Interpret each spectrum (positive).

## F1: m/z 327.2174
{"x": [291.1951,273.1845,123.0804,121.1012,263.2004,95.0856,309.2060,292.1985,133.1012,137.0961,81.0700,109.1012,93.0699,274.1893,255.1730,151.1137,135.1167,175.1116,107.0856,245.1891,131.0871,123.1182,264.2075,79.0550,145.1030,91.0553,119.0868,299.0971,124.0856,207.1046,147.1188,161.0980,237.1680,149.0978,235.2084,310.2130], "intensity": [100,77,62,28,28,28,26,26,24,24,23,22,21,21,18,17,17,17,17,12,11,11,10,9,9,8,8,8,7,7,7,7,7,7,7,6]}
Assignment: Ion C18H31O5+, likely [M+H]+ of C18H30O5; structure open. (p = 0.82). tR 260 s.
Peaks:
79.0550: C6H7+
81.0700: C6H9+
93.0699: C7H9+
95.0856: C7H11+
107.0856: C8H11+
109.1012: C8H13+
121.1012: C9H13+
123.0804: C8H11O+
133.1012: C10H13+
135.1167: C10H15+
137.0961: C9H13O+
175.1116: C12H15O+
245.1891: C17H25O+ loss of CH6O4
255.1730: C18H23O+ loss of H8O4
263.2004: C17H27O2+ loss of CH2O2 + H2O
273.1845: C18H25O2+ loss of 3 H2O
291.1951: C18H27O3+ loss of 2 H2O
309.2060: C18H29O4+ loss of H2O

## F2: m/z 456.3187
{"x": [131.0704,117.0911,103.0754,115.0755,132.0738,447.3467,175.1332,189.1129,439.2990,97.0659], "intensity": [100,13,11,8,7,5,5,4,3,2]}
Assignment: Ion C21H46NO9+, likely [M+NH4]+ of C21H42O9; structure open. (p = 0.98). tR 213 s.
Ranked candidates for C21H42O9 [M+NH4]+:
0.19 CC(O)COC(C)COC(C)COC(C)COC(C)COC(C)COC(C)C(=O)O (in silico)
0.08 CC(O)COC(C)COC(C)COC(C)COC(C)COC(C)COCCC(=O)O
0.73 something else
Peaks:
103.0754: C5H11O2+
115.0755: C6H11O2+
117.0911: C6H13O2+
131.0704: C6H11O3+
175.1332: C9H19O3+
189.1129: C9H17O4+

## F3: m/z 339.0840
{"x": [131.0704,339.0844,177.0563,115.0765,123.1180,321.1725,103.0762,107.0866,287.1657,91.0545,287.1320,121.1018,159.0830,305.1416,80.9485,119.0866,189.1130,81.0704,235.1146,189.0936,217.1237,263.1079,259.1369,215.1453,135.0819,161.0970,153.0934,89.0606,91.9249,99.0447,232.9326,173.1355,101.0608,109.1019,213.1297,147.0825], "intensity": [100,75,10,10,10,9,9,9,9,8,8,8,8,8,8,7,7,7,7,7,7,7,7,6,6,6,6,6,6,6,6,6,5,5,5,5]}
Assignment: Ion C17H16NaO6+, likely [M+Na]+ of C17H16O6; structure open. This ion alone may not settle the call. (p = 0.93). tR 178 s.
Peaks:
81.0704: C6H9+
89.0606: C4H9O2+
91.0545: C7H7+
99.0447: C5H7O2+
103.0762: C5H11O2+
121.1018: C9H13+
131.0704: C6H11O3+
161.0970: C11H13O+
339.0844: C17H16NaO6+ precursor

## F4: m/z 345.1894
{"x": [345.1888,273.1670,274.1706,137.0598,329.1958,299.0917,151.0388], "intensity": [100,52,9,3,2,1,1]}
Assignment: Ion C15H30NaO7+, likely [M+Na]+ of C15H30O7; structure open. (p = 0.90). tR 173 s.
Ranked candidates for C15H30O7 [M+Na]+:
0.48 CCCCOCCOCCOCCOCCOCCC(=O)O
0.08 CC(O)COC(C)COC(C)COC(C)COCCC(=O)O
0.44 something else
Peaks:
137.0598: C8H9O2+
273.1670: C12H26NaO5+ loss of C3H4O2
345.1888: C15H30NaO7+ precursor

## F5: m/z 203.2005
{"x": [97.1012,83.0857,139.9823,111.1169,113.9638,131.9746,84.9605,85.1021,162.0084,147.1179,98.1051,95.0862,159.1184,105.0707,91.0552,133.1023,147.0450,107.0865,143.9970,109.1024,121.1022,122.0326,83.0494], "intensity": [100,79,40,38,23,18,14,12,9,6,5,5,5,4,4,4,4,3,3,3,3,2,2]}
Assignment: Ion C12H27O2+, likely [M+H]+ of C12H26O2; structure open. Likely class: Fatty Acyls. (p = 0.99). tR 249 s.
Peaks:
83.0857: C6H11+
85.1021: C6H13+
95.0862: C7H11+
97.1012: C7H13+
111.1169: C8H15+ loss of C4H12O2

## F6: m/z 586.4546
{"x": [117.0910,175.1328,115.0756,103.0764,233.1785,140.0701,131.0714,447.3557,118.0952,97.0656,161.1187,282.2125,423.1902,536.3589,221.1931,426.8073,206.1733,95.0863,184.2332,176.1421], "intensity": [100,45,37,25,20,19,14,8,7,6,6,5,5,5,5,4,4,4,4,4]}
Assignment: The ion is C29H64NO10+. (p = 0.94). tR 249 s.
Peaks:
97.0656: C6H9O+
115.0756: C6H11O2+
117.0910: C6H13O2+
175.1328: C9H19O3+
233.1785: C15H23NO+•

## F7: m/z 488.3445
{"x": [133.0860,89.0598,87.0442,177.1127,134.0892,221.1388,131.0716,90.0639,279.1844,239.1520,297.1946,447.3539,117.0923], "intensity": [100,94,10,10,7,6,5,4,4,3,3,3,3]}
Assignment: Ion C22H50NO10+, likely [M+NH4]+ of C22H46O10; structure open. (p = 0.98). tR 176 s.
Ranked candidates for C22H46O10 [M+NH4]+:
0.17 CCCCC(O)COCCOCCOCCOCCOCCOCCOCCOCCO
0.04 CC(C)CC(O)COCCOCCOCCOCCOCCOCCOCCOCCO
0.04 CCC(C)C(O)COCCOCCOCCOCCOCCOCCOCCOCCO
0.04 CCCCOCCOCCOCCOCCOCCOCCOCCOCCOCCO
0.71 something else
Peaks:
87.0442: C4H7O2+
89.0598: C4H9O2+
133.0860: C6H13O3+
177.1127: C8H17O4+
221.1388: C10H21O5+

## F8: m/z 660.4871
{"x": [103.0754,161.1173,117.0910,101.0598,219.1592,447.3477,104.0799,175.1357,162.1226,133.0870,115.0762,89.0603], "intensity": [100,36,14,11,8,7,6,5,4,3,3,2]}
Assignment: Ion C32H70NO12+, likely [M+NH4]+ of C32H66O12; structure open. Likely class: Organooxygen compounds. (p = 0.90). tR 267 s.
Ranked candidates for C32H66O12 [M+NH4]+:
0.08 CC(O)COC(C)COC(C)COC(C)COC(C)COC(C)COC(C)COC(C)COC(C)COC(C)COCCO (in silico)
0.04 CC(CO)OCC(C)OCC(C)OCC(C)OCC(C)OCC(C)OCC(C)OCC(C)OCC(C)OCC(C)OCCO (in silico)
0.04 CCOCC(O)COC(C)COC(C)COC(C)COC(C)COC(C)COC(C)COC(C)COC(C)COC(C)CO
0.03 COCCOCCOC(C)COC(C)COC(C)COC(C)COC(C)COC(C)COC(C)COC(C)COCCOC (in silico)
0.81 something else
Peaks:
101.0598: C5H9O2+
103.0754: C5H11O2+
117.0910: C6H13O2+
161.1173: C8H17O3+
219.1592: C11H23O4+

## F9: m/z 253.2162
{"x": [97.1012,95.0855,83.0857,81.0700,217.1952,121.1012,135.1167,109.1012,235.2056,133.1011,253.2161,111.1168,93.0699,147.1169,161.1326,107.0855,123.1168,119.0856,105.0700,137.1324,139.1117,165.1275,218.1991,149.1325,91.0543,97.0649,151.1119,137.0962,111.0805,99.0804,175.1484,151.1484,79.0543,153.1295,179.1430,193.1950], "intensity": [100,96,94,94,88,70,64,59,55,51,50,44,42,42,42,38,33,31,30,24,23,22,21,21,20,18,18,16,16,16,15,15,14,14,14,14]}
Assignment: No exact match. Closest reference: FA 18:2 ([M+H]+ 281.2475), shifted by -28.0313 (-C2H4). Ion C16H29O2+, neutral C16H28O2. Suggests C2H4 fewer (chain two carbons shorter). The formula is firmer than the structure. tR 234 s.
Peaks:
79.0543: C6H7+
81.0700: C6H9+
83.0857: C6H11+
91.0543: C7H7+
93.0699: C7H9+
95.0855: C7H11+
97.0649: C6H9O+
97.1012: C7H13+
99.0804: C6H11O+
105.0700: C8H9+
107.0855: C8H11+
109.1012: C8H13+
111.0805: C7H11O+
111.1168: C8H15+
119.0856: C9H11+
121.1012: C9H13+
123.1168: C9H15+
133.1011: C10H13+
135.1167: C10H15+
137.0962: C9H13O+
137.1324: C10H17+
139.1117: C9H15O+
149.1325: C11H17+
151.1119: C10H15O+
151.1484: C11H19+
165.1275: C11H17O+ loss of C5H12O
175.1484: C13H19+ loss of C3H10O2
179.1430: C12H19O+ loss of C4H10O
193.1950: C14H25+ loss of C2H4O2
217.1952: C16H25+ loss of 2 H2O
235.2056: C16H27O+ loss of H2O
253.2161: C16H29O2+ precursor

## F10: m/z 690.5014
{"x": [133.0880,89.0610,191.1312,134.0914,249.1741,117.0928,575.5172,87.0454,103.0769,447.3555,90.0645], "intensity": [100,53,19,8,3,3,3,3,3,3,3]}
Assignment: Unassigned. tR 253 s.

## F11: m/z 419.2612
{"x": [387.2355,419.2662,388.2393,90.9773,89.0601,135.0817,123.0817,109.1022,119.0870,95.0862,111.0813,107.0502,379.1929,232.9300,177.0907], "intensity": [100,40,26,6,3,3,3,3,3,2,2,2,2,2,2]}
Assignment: Unknown. tR 199 s.

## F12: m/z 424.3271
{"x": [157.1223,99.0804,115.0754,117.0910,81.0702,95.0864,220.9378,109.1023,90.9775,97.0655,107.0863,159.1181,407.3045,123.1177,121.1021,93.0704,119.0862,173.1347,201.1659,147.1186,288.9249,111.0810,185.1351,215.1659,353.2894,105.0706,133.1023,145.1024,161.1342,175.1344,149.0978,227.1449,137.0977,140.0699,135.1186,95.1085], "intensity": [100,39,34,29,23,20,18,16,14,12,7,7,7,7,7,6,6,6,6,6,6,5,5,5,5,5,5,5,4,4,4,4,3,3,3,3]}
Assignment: Ion C21H46NO7+, likely [M+NH4]+ of C21H42O7; structure open. Likely class: Organooxygen compounds. (p = 0.94). tR 269 s.
Ranked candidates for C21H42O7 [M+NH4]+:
0.41 C=CCOCC(C)OCC(C)OCC(C)OCC(C)OCC(C)OCC(C)O
0.59 something else
Peaks:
81.0702: C6H9+
93.0704: C7H9+
95.0864: C7H11+
97.0655: C6H9O+
99.0804: C6H11O+
105.0706: C8H9+
107.0863: C8H11+
111.0810: C7H11O+
115.0754: C6H11O2+
117.0910: C6H13O2+
119.0862: C9H11+
121.1021: C9H13+
123.1177: C9H15+
157.1223: C9H17O2+

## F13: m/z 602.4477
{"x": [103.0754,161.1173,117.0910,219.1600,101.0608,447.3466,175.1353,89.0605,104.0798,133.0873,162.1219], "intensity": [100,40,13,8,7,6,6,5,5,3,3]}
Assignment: Ion C29H64NO11+, likely [M+NH4]+ of C29H60O11; structure open. Likely class: Organooxygen compounds. (p = 0.97). tR 250 s.
Ranked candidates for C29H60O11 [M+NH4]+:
0.12 CC(O)COC(C)COC(C)COC(C)COC(C)COC(C)COC(C)COC(C)COC(C)COCCO (in silico)
0.05 CCOCC(O)COC(C)COC(C)COC(C)COC(C)COC(C)COC(C)COC(C)COC(C)CO
0.04 CC(CO)OCC(C)OCC(C)OCC(C)OCC(C)OCC(C)OCC(C)OCC(C)OCC(C)OCCO (in silico)
0.79 something else
Peaks:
89.0605: C4H9O2+
103.0754: C5H11O2+
117.0910: C6H13O2+
161.1173: C8H17O3+
219.1600: C11H23O4+

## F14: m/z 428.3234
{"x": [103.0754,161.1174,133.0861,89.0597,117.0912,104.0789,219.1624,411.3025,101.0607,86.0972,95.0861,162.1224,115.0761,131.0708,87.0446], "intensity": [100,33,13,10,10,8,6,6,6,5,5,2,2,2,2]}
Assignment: Ion C20H46NO8+, likely [M+NH4]+ of C20H42O8; structure open. Likely class: Glycerolipids. (p = 0.96). tR 197 s.
Peaks:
89.0597: C4H9O2+
95.0861: C7H11+
101.0607: C5H9O2+
103.0754: C5H11O2+
117.0912: C6H13O2+
133.0861: C6H13O3+
161.1174: C8H17O3+

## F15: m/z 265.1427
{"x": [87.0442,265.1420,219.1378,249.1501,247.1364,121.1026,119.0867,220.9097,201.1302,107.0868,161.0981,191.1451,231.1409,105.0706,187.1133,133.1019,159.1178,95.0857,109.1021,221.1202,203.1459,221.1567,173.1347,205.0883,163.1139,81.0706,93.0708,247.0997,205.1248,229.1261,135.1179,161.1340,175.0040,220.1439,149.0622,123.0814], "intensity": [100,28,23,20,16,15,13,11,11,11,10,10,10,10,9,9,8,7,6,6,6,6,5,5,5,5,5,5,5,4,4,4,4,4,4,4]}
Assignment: The ion is C15H21O4+. (p = 0.98). tR 196 s.
Peaks:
81.0706: C6H9+
87.0442: C4H7O2+
93.0708: C7H9+
95.0857: C7H11+
105.0706: C8H9+
109.1021: C8H13+
123.0814: C8H11O+
133.1019: C10H13+
159.1178: C12H15+
219.1378: C14H19O2+ loss of CH2O2
265.1420: C15H21O4+ precursor

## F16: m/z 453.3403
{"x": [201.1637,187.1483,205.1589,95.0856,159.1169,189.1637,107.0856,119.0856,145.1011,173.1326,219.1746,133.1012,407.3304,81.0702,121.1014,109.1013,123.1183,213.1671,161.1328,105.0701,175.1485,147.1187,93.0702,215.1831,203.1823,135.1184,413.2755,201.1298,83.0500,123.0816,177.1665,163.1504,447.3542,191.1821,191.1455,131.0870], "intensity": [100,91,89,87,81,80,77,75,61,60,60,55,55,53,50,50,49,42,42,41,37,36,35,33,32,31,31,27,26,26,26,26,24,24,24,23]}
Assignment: The ion is C30H45O3+. Likely class: Prenol lipids. (p = 1.00). tR 278 s.
Peaks:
81.0702: C6H9+
83.0500: C5H7O+
93.0702: C7H9+
95.0856: C7H11+
105.0701: C8H9+
107.0856: C8H11+
109.1013: C8H13+
119.0856: C9H11+
121.1014: C9H13+
133.1012: C10H13+
145.1011: C11H13+
159.1169: C12H15+
161.1328: C12H17+
173.1326: C13H17+
175.1485: C13H19+
187.1483: C14H19+
189.1637: C14H21+
201.1637: C15H21+
205.1589: C14H21O+
219.1746: C15H23O+
407.3304: C29H43O+ loss of CH2O2

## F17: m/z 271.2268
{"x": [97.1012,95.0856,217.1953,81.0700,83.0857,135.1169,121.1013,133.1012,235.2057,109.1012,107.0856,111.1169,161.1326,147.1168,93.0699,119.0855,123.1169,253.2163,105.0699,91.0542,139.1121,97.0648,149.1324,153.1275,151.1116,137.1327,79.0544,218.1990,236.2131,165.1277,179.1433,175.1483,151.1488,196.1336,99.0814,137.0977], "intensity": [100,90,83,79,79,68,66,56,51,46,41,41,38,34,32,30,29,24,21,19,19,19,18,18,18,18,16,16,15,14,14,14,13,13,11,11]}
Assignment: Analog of 8-hydroxy-8-(3-octyloxiran-2-yl)octanoic acid (CCCCCCCCC1OC1C(O)CCCCCCC(=O)O); mass difference -44.0262, -C2H4O. Ion C16H31O3+, neutral C16H30O3. The scaffold is a hypothesis. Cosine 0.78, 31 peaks. tR 235 s.
Peaks:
79.0544: C6H7+
81.0700: C6H9+
83.0857: C6H11+
91.0542: C7H7+
93.0699: C7H9+
95.0856: C7H11+
97.0648: C6H9O+
97.1012: C7H13+
105.0699: C8H9+
107.0856: C8H11+
109.1012: C8H13+
111.1169: C8H15+
119.0855: C9H11+
121.1013: C9H13+
123.1169: C9H15+
135.1169: C10H15+
137.1327: C10H17+
147.1168: C11H15+
149.1324: C11H17+
217.1953: C16H25+ loss of 3 H2O
235.2057: C16H27O+ loss of 2 H2O

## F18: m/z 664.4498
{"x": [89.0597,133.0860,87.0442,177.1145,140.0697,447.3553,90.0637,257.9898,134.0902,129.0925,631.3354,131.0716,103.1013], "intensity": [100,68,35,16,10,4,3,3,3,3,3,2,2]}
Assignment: Ion C30H66NO14+, likely [M+NH4]+ of C30H62O14; structure open. (p = 0.94). tR 189 s.
Peaks:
87.0442: C4H7O2+
89.0597: C4H9O2+
133.0860: C6H13O3+
177.1145: C11H15NO+•

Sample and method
Species: Zea mays
MS platform: Q-Exactive
Preparation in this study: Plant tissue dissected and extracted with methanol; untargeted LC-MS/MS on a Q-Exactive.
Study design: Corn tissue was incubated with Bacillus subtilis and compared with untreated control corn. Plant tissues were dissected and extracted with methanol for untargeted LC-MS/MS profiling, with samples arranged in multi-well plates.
Treatment: untreated control
Extract: methanol
Material: corn plant tissue
Dataset: Corn-Bacillus Interaction V
Tags: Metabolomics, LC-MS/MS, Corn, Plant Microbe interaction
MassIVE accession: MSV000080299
